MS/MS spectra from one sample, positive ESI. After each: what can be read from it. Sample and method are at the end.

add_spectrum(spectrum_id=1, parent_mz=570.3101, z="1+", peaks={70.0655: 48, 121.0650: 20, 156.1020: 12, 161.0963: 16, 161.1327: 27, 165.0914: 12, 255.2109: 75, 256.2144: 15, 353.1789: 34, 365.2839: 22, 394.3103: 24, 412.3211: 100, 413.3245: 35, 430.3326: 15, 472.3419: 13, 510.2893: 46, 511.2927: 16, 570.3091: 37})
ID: C29H48NO8S+; most likely C29H47NO8S as [M+H]+. No structure assigned. (p = 0.91). RT 219 s.
Peak formulas, by exact mass: 70.0655: C4H8N+ | 121.0650: C8H9O+ | 156.1020: C8H14NO2+ | 161.0963: C11H13O+ | 161.1327: C12H17+ | 165.0914: C10H13O2+ | 255.2109: C19H27+ | 353.1789: C19H29O4S+ | 365.2839: C26H37O+ | 394.3103: C27H40NO+ | 412.3211: C27H42NO2+ | 430.3326: C27H44NO3+ | 472.3419: C29H46NO4+ | 510.2893: C27H44NO6S+ | 570.3091: C29H48NO8S+ precursor

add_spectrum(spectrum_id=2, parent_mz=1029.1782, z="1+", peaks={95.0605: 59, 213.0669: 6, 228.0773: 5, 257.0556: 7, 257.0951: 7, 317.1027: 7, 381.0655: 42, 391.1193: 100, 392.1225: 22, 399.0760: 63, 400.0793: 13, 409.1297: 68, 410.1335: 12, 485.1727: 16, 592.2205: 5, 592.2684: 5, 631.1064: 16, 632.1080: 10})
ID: No annotation. RT 227 s.

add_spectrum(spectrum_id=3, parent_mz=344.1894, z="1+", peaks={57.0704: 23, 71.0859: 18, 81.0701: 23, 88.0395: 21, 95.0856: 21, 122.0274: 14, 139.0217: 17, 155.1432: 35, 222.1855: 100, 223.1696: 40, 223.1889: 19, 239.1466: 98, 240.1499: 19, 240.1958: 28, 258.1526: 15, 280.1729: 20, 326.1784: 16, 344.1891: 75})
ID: C17H30NO4S+; most likely C17H29NO4S as [M+H]+. No structure assigned. (p = 0.77). RT 247 s.
Peak formulas, by exact mass: 57.0704: C4H9+ | 71.0859: C5H11+ | 81.0701: C6H9+ | 88.0395: C3H6NO2+ | 95.0856: C7H11+ | 122.0274: C3H8NO2S+ | 139.0217: C7H7OS+ | 155.1432: C10H19O+ | 222.1855: C14H24NO+ | 223.1696: C14H23O2+ | 239.1466: C14H23OS+ | 240.1958: C14H26NO2+ | 258.1526: C13H24NO2S+ | 280.1729: C16H26NOS+ | 326.1784: C17H28NO3S+ | 344.1891: C17H30NO4S+ precursor

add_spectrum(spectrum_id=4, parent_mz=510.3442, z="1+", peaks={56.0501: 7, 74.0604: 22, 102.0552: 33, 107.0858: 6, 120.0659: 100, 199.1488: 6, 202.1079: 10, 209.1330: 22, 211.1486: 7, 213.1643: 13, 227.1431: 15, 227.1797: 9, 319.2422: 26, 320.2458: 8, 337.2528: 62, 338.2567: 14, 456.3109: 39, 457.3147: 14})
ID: C28H47NO7, seen as [M+H]+. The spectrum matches Thr-CA, CC(O)C(NC(=O)CCC(C)C1CCC2C3C(O)CC4CC(O)CCC4(C)C3CC(O)C12C)C(=O)O (MSI level 2). Could also be Thr-bMCA (CC(O)C(NC(=O)CCC(C)C1CCC2C3C(O)C(O)C4CC(O)CCC4(C)C3CCC12C)C(=O)O). RT 232 s.
Peak formulas, by exact mass: 102.0552: C4H8NO2+ | 107.0858: C8H11+ | 120.0659: C4H10NO3+ | 199.1488: C15H19+ | 202.1079: C9H16NO4+ | 209.1330: C16H17+ | 211.1486: C16H19+ | 213.1643: C16H21+ | 227.1431: C16H19O+ | 227.1797: C17H23+ | 456.3109: C28H42NO4+

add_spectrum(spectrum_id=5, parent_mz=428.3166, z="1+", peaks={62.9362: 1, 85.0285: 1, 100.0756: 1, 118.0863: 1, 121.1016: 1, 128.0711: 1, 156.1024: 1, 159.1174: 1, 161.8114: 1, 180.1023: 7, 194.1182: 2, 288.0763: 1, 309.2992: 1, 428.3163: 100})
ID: Ion formula probably C27H42NO3+. (p = 0.75). RT 209 s.
Peak formulas, by exact mass: 85.0285: C4H5O2+ | 100.0756: C5H10NO+ | 118.0863: C5H12NO2+ | 121.1016: C9H13+ | 128.0711: C6H10NO2+ | 156.1024: C8H14NO2+ | 159.1174: C12H15+ | 180.1023: C10H14NO2+ | 194.1182: C11H16NO2+ | 428.3163: C27H42NO3+ precursor

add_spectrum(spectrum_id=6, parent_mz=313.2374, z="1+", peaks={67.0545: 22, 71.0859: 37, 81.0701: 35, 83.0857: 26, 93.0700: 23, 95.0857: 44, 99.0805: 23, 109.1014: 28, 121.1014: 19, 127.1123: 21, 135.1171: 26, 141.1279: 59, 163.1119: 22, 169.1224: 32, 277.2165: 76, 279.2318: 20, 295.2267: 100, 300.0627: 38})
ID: The ion is C18H33O4+. (p = 0.99). RT 253 s.
Peak formulas, by exact mass: 67.0545: C5H7+ | 71.0859: C5H11+ | 81.0701: C6H9+ | 83.0857: C6H11+ | 93.0700: C7H9+ | 95.0857: C7H11+ | 99.0805: C6H11O+ | 109.1014: C8H13+ | 121.1014: C9H13+ | 127.1123: C8H15O+ | 135.1171: C10H15+ | 141.1279: C9H17O+ | 163.1119: C11H15O+ | 169.1224: C10H17O2+ | 277.2165: C18H29O2+ | 295.2267: C18H31O3+

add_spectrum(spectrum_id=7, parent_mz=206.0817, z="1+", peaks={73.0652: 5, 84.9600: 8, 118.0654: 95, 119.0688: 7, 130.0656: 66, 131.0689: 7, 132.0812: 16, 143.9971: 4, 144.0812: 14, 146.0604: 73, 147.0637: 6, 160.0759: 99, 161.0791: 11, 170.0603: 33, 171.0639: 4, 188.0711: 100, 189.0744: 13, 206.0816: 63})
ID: [M+H]+ of Indolelactic acid (C11H11NO3); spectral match. OC(=O)C(O)Cc1c[nH]c2ccccc12 A positional isomer or stereoisomer could give the same spectrum. Compound class: Indoles and derivatives. RT 167 s.
Peak formulas, by exact mass: 118.0654: C8H8N+ (*c1c[nH]c2ccccc12) | 130.0656: C9H8N+ indolylmethyl (quinolinium) | 132.0812: C9H10N+ (*Cc1c[nH]c2ccccc12) | 144.0812: C10H10N+ | 146.0604: C9H8NO+ | 160.0759: C10H10NO+ | 170.0603: C11H8NO+ | 188.0711: C11H10NO2+ | 206.0816: C11H12NO3+ precursor

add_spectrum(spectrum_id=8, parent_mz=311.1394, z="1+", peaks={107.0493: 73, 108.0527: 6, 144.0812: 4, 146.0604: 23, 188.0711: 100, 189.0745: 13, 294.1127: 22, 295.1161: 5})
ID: C18H18N2O3, [M+H]+: O=C(O)C(Cc1c[nH]c2ccccc12)NCc1ccccc1O or an isomer (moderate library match). RT 177 s.
Peak formulas, by exact mass: 107.0493: C7H7O+ | 144.0812: C10H10N+ | 146.0604: C9H8NO+ | 188.0711: C11H10NO2+ | 294.1127: C18H16NO3+

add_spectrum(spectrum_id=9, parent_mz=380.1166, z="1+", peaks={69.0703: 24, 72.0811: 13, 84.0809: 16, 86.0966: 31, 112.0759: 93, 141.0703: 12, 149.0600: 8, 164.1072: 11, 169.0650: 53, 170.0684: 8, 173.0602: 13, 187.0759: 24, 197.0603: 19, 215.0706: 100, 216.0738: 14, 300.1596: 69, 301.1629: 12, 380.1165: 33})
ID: C18H22NO6S+; most likely C18H21NO6S as [M+H]+. No structure assigned. (p = 0.90). RT 230 s.
Peak formulas, by exact mass: 69.0703: C5H9+ | 72.0811: C4H10N+ | 84.0809: C5H10N+ | 86.0966: C5H12N+ | 112.0759: C6H10NO+ | 141.0703: C11H9+ | 149.0600: C9H9O2+ | 164.1072: C10H14NO+ | 169.0650: C12H9O+ | 173.0602: C11H9O2+ | 187.0759: C12H11O2+ | 197.0603: C13H9O2+ | 215.0706: C13H11O3+ | 300.1596: C18H22NO3+ | 380.1165: C18H22NO6S+ precursor

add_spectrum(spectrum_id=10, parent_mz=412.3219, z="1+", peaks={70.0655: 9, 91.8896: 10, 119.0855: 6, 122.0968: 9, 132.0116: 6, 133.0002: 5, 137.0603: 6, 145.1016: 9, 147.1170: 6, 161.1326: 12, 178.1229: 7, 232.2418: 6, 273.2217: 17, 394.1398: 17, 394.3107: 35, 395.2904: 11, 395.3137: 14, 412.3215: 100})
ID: The ion is C27H42NO2+. (p = 0.98). RT 222 s.
Peak formulas, by exact mass: 70.0655: C4H8N+ | 119.0855: C9H11+ | 122.0968: C8H12N+ | 137.0603: C8H9O2+ | 145.1016: C11H13+ | 147.1170: C11H15+ | 161.1326: C12H17+ | 178.1229: C11H16NO+ | 273.2217: C19H29O+ | 394.3107: C27H40NO+ | 412.3215: C27H42NO2+ precursor

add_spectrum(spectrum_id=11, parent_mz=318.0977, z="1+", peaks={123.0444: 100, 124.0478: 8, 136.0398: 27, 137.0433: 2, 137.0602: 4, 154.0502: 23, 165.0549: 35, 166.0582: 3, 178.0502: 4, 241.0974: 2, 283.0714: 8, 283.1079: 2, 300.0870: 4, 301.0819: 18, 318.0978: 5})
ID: C16H16NO6+; most likely C16H15NO6 as [M+H]+. No structure assigned. Class: Benzene and substituted derivatives. (p = 1.00). RT 175 s.
Chance of each structure for C16H15NO6 [M+H]+: 15% O=C(CCc1ccc(O)c(O)c1)Nc1ccc(O)cc1C(=O)O | 85% none of these
Peak formulas, by exact mass: 123.0444: C7H7O2+ | 136.0398: C7H6NO2+ | 137.0602: C8H9O2+ | 154.0502: C7H8NO3+ | 165.0549: C9H9O3+ | 300.0870: C16H14NO5+ | 318.0978: C16H16NO6+ precursor

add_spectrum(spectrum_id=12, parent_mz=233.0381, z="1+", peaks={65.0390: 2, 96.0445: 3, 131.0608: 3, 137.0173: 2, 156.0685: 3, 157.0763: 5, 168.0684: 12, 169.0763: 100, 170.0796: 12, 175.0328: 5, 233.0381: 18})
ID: C11H9N2O2S+; most likely C11H8N2O2S as [M+H]+. No structure assigned. (p = 0.88). RT 225 s.
Chance of each structure for C11H8N2O2S [M+H]+: 17% 10H-pyrido[3,2-b][1,4]benzothiazine 5,5-dioxide, O=S1(=O)c2ccccc2Nc2ncccc21 | 7% O=S1(=O)c2ccccc2N=C2C=CC=CN21 (in silico) | 3% pyrido[2,1-c][1,2,4]benzothiadiazine 5,5-dioxide, O=S1(=O)N=C2C=CC=CN2c2ccccc21 | 73% none of these
Peak formulas, by exact mass: 157.0763: C10H9N2+ | 168.0684: C11H8N2+• | 169.0763: C11H9N2+ | 175.0328: C9H7N2S+ | 233.0381: C11H9N2O2S+ precursor

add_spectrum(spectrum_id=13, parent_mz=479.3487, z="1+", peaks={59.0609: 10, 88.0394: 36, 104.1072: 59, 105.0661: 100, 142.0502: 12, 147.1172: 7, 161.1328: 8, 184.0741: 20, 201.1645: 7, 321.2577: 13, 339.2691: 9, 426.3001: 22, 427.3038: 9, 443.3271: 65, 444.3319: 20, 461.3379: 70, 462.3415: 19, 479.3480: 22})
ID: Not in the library, but it fragments like Asn-UDCA (CC(CCC(=O)NC(CC(N)=O)C(=O)O)C1CCC2C3C(O)CC4CC(O)CCC4(C)C3CCC12C) offset by -27.9949 = -CO. Ion C27H47N2O5+, neutral C27H46N2O5. The scaffold is a hypothesis. RT 228 s.
Peak formulas, by exact mass: 59.0609: C2H7N2+ | 88.0394: C3H6NO2+ | 105.0661: C3H9N2O2+ | 147.1172: C11H15+ | 161.1328: C12H17+ | 201.1645: C15H21+ | 321.2577: C24H33+ | 339.2691: C24H35O+ | 426.3001: C27H40NO3+ | 443.3271: C27H43N2O3+ | 461.3379: C27H45N2O4+ | 479.3480: C27H47N2O5+ precursor

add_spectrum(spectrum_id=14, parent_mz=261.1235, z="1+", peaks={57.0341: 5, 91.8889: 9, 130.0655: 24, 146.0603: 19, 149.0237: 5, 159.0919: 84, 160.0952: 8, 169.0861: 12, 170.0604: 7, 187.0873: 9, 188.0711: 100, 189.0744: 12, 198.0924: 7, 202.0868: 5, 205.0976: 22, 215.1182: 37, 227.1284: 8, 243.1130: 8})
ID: The ion is C14H17N2O3+. Class: Carboxylic acids and derivatives. (p = 1.00). RT 187 s.
Peak formulas, by exact mass: 57.0341: C3H5O+ | 130.0655: C9H8N+ | 146.0603: C9H8NO+ | 149.0237: C8H5O3+ | 159.0919: C10H11N2+ | 169.0861: C9H13O3+ | 170.0604: C11H8NO+ | 187.0873: C11H11N2O+ | 188.0711: C11H10NO2+ | 198.0924: C13H12NO+ | 202.0868: C12H12NO2+ | 205.0976: C11H13N2O2+ | 215.1182: C13H15N2O+ | 243.1130: C14H15N2O2+

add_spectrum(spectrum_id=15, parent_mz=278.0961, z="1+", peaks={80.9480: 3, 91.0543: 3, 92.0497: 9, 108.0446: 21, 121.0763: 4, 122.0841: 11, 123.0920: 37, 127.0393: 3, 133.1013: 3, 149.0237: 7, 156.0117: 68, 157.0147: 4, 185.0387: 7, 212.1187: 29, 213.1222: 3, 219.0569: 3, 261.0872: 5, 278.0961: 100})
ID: C13H16N3O2S+; most likely C13H15N3O2S as [M+H]+. No structure assigned. Class: Benzene and substituted derivatives. (p = 0.83). RT 171 s.
Chance of each structure for C13H15N3O2S [M+H]+: 39% 4-amino-N-(4,6-dimethyl-2-pyridinyl)benzenesulfonamide, Cc1cc(C)nc(NS(=O)(=O)c2ccc(N)cc2)c1 | 61% none of these
Peak formulas, by exact mass: 92.0497: C6H6N+ | 108.0446: C6H6NO+ | 121.0763: C7H9N2+ | 122.0841: C7H10N2+• | 123.0920: C7H11N2+ | 156.0117: C6H6NO2S+ | 185.0387: C7H9N2O2S+ | 212.1187: C13H14N3+ | 278.0961: C13H16N3O2S+ precursor

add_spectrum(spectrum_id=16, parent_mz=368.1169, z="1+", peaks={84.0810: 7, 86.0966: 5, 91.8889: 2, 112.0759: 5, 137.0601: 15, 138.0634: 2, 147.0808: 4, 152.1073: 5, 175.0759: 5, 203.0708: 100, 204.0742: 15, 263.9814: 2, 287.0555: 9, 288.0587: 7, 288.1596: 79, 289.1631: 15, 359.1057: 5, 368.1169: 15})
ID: C17H22NO6S+; most likely C17H21NO6S as [M+H]+. No structure assigned. (p = 0.98). RT 208 s.
Chance of each structure for C17H21NO6S [M+H]+: 21% COc1cc(C=CC=CC(=O)N2CCCCC2)ccc1OS(=O)(=O)O (in silico) | 79% none of these
Peak formulas, by exact mass: 84.0810: C5H10N+ | 86.0966: C5H12N+ | 112.0759: C6H10NO+ | 137.0601: C8H9O2+ | 147.0808: C10H11O+ | 152.1073: C9H14NO+ | 175.0759: C11H11O2+ | 203.0708: C12H11O3+ | 288.1596: C17H22NO3+ | 368.1169: C17H22NO6S+ precursor

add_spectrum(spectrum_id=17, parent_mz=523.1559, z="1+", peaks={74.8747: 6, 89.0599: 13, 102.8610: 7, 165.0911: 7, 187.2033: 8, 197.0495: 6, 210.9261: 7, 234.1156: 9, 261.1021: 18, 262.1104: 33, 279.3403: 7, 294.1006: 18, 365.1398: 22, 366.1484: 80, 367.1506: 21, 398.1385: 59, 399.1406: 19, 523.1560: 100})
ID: No confident match or formula. RT 199 s.

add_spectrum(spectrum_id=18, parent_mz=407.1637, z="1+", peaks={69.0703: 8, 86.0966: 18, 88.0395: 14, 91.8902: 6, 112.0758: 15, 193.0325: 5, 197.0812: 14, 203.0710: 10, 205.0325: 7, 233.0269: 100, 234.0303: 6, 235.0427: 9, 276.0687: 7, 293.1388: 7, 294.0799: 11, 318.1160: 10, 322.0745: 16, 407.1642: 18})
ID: C20H27N2O5S+; most likely C20H26N2O5S as [M+H]+. No structure assigned. Class: Carboxylic acids and derivatives. (p = 0.95). RT 188 s.
Peak formulas, by exact mass: 69.0703: C5H9+ | 86.0966: C5H12N+ | 88.0395: C3H6NO2+ | 112.0758: C6H10NO+ | 193.0325: C10H9O2S+ | 197.0812: C10H13O4+ | 203.0710: C12H11O3+ | 205.0325: C11H9O2S+ | 233.0269: C12H9O3S+ | 235.0427: C12H11O3S+ | 276.0687: C14H14NO3S+ | 293.1388: C16H21O5+ | 294.0799: C14H16NO4S+ | 318.1160: C17H20NO3S+ | 322.0745: C15H16NO5S+ | 407.1642: C20H27N2O5S+ precursor

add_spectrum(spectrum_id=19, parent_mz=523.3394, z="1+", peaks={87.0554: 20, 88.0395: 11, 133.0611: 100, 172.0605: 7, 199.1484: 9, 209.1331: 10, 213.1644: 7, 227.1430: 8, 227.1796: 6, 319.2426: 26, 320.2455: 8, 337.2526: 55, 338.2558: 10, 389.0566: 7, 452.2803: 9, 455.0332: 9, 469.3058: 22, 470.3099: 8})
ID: [M+H]+ of C28H46N2O7. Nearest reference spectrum Asn-CA, CC(CCC(=O)NC(CC(N)=O)C(=O)O)C1CCC2C3C(O)CC4CC(O)CCC4(C)C3CC(O)C12C; the fit is partial, so an isomer is as likely. RT 223 s.
Peak formulas, by exact mass: 87.0554: C3H7N2O+ | 88.0395: C3H6NO2+ | 133.0611: C4H9N2O3+ | 172.0605: C7H10NO4+ | 199.1484: C15H19+ | 209.1331: C16H17+ | 213.1644: C16H21+ | 227.1430: C16H19O+ | 227.1796: C17H23+ | 452.2803: C28H38NO4+ | 469.3058: C28H41N2O4+

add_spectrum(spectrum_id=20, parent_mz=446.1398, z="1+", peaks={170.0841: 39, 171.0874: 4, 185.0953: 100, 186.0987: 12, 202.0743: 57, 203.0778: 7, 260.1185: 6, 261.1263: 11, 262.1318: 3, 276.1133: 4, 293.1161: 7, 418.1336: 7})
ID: No annotation. RT 172 s.

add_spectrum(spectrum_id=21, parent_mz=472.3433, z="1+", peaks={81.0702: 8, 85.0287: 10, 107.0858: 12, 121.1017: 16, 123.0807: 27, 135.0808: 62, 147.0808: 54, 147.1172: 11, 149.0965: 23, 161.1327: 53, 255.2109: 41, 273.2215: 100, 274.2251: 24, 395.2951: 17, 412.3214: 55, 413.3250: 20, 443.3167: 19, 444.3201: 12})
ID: The ion is C29H46NO4+. (p = 0.95). RT 216 s.
Peak formulas, by exact mass: 81.0702: C6H9+ | 85.0287: C4H5O2+ | 107.0858: C8H11+ | 121.1017: C9H13+ | 123.0807: C8H11O+ | 135.0808: C9H11O+ | 147.0808: C10H11O+ | 147.1172: C11H15+ | 149.0965: C10H13O+ | 161.1327: C12H17+ | 255.2109: C19H27+ | 273.2215: C19H29O+ | 395.2951: C27H39O2+ | 412.3214: C27H42NO2+ | 443.3167: C28H43O4+

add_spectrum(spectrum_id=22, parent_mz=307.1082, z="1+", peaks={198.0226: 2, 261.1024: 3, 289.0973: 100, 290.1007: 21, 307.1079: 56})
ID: C18H15N2O3+; most likely C18H14N2O3 as [M+H]+. No structure assigned. (p = 0.85). RT 165 s.
Peak formulas, by exact mass: 289.0973: C18H13N2O2+ | 307.1079: C18H15N2O3+ precursor

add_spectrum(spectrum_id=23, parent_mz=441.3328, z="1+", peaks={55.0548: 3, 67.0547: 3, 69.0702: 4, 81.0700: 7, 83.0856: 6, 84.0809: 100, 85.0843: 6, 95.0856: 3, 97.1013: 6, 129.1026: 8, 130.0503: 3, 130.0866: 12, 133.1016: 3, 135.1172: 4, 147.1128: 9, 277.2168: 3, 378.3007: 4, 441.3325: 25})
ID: Level 3: related to FA 18:3 amide of lysine, with +H2O2 (+34.0055 Da). That gives C24H44N2O5 ([M+H]+). The formula is firmer than the structure. RT 246 s.
Peak formulas, by exact mass: 81.0700: C6H9+ | 84.0809: C5H10N+ | 95.0856: C7H11+ | 129.1026: C6H13N2O+ | 130.0866: C6H12NO2+ | 133.1016: C10H13+ | 135.1172: C10H15+ | 147.1128: C6H15N2O2+ | 277.2168: C18H29O2+ | 378.3007: C23H40NO3+ | 441.3325: C24H45N2O5+ precursor

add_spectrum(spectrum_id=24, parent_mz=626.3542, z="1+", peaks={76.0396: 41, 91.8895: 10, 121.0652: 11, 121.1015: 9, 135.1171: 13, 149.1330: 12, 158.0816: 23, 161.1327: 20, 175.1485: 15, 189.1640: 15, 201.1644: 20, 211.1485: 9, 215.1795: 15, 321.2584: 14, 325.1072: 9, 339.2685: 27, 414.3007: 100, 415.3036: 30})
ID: C32H52NO11+; most likely C32H51NO11 as [M+H]+. No structure assigned. Class: Steroids and steroid derivatives. (p = 0.93). RT 241 s.
Chance of each structure for C32H51NO11 [M+H]+: 17% Glycochenodeoxycholic acid 3-glucuronide, CC(CCC(=O)NCC(=O)O)C1CCC2C3C(O)CC4CC(OC5OC(C(=O)O)C(O)C(O)C5O)CCC4(C)C3CCC12C | 12% CC(CCC(=O)NCC(=O)O)C1CCC2C3CCC4CC(OC5OC(C(=O)O)C(O)C(O)C5O)CCC4(C)C3CC(O)C12C (in silico) | 71% none of these
Peak formulas, by exact mass: 76.0396: C2H6NO2+ | 121.0652: C8H9O+ | 121.1015: C9H13+ | 135.1171: C10H15+ | 149.1330: C11H17+ | 158.0816: C7H12NO3+ | 161.1327: C12H17+ | 175.1485: C13H19+ | 189.1640: C14H21+ | 201.1644: C15H21+ | 211.1485: C16H19+ | 215.1795: C16H23+ | 321.2584: C24H33+ | 325.1072: C19H17O5+ | 339.2685: C24H35O+ | 414.3007: C26H40NO3+

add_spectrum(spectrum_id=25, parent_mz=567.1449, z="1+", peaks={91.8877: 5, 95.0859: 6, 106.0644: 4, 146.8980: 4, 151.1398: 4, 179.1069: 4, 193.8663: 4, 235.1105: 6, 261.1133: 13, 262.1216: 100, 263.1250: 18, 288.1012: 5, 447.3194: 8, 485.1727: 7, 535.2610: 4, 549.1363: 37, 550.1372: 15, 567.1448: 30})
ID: No confident match or formula. RT 228 s.

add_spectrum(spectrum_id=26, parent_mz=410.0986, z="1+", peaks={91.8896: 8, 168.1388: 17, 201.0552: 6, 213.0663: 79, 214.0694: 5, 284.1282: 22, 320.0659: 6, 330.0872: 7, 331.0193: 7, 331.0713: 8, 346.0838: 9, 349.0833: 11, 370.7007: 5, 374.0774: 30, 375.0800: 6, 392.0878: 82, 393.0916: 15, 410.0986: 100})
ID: C18H18F2N3O4S+ fits the precursor and fragments; [M+H]+ of C18H17F2N3O4S. Structure not assigned. RT 205 s.
Peak formulas, by exact mass: 213.0663: C12H9N2O2+ | 284.1282: C17H18NO3+ | 320.0659: C18H11FN3S+ | 330.0872: C17H14F2N3S+ | 331.0713: C17H13F2N2OS+ | 346.0838: C17H14F2N3OS+ | 349.0833: C17H15F2N2O2S+ | 374.0774: C18H14F2N3O2S+ | 392.0878: C18H16F2N3O3S+ | 410.0986: C18H18F2N3O4S+ precursor

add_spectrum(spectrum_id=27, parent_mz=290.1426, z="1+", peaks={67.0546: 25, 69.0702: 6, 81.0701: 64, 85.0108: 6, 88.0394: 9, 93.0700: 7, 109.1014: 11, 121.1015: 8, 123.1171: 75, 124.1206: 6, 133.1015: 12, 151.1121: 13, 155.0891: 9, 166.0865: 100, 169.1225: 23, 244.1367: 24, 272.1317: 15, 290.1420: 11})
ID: C13H24NO4S+; most likely C13H23NO4S as [M+H]+. No structure assigned. Class: Carboxylic acids and derivatives. (p = 0.75). RT 206 s.
Peak formulas, by exact mass: 67.0546: C5H7+ | 69.0702: C5H9+ | 81.0701: C6H9+ | 85.0108: C4H5S+ | 88.0394: C3H6NO2+ | 93.0700: C7H9+ | 109.1014: C8H13+ | 121.1015: C9H13+ | 123.1171: C9H15+ | 133.1015: C10H13+ | 151.1121: C10H15O+ | 155.0891: C9H15S+ | 166.0865: C9H12NO2+ | 169.1225: C10H17O2+ | 244.1367: C12H22NO2S+ | 272.1317: C13H22NO3S+ | 290.1420: C13H24NO4S+ precursor

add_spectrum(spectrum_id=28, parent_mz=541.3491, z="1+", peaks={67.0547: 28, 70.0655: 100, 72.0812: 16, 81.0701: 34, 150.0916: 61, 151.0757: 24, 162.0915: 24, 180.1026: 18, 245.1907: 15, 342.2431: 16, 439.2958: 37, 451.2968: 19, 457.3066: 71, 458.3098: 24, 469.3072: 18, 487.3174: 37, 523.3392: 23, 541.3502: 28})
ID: Ion formula probably C28H49N2O8+. (p = 0.59). RT 226 s.
Peak formulas, by exact mass: 67.0547: C5H7+ | 70.0655: C4H8N+ | 72.0812: C4H10N+ | 81.0701: C6H9+ | 150.0916: C9H12NO+ | 151.0757: C9H11O2+ | 162.0915: C10H12NO+ | 180.1026: C10H14NO2+ | 245.1907: C17H25O+ | 439.2958: C27H39N2O3+ | 451.2968: C28H39N2O3+ | 457.3066: C27H41N2O4+ | 469.3072: C28H41N2O4+ | 487.3174: C28H43N2O5+ | 523.3392: C28H47N2O7+ | 541.3502: C28H49N2O8+ precursor

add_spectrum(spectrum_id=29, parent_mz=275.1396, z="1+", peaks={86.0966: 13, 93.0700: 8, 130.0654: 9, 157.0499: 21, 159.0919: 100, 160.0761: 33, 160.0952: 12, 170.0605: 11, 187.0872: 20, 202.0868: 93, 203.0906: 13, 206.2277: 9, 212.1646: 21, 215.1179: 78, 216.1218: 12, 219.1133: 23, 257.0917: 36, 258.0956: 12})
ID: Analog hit: a known compound | CCC(=O)NC(Cc1c[nH]c2ccccc12)C(=O)O | [M+H]+ | delta +14.0157 | +CH2. Ion C15H19N2O3+, neutral C15H18N2O3. The link is tentative. RT 215 s.
Peak formulas, by exact mass: 86.0966: C5H12N+ | 130.0654: C9H8N+ | 159.0919: C10H11N2+ | 160.0761: C10H10NO+ | 170.0605: C11H8NO+ | 187.0872: C11H11N2O+ | 202.0868: C12H12NO2+ | 215.1179: C13H15N2O+ | 219.1133: C12H15N2O2+

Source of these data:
Organism: Homo sapiens
Instrument: Q Exactive
Preparation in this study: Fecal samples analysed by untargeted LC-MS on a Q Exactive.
Material: feces
Clinical group: inflammatory bowel disease
Study: IBD Stool Samples Metabolomics
Keywords: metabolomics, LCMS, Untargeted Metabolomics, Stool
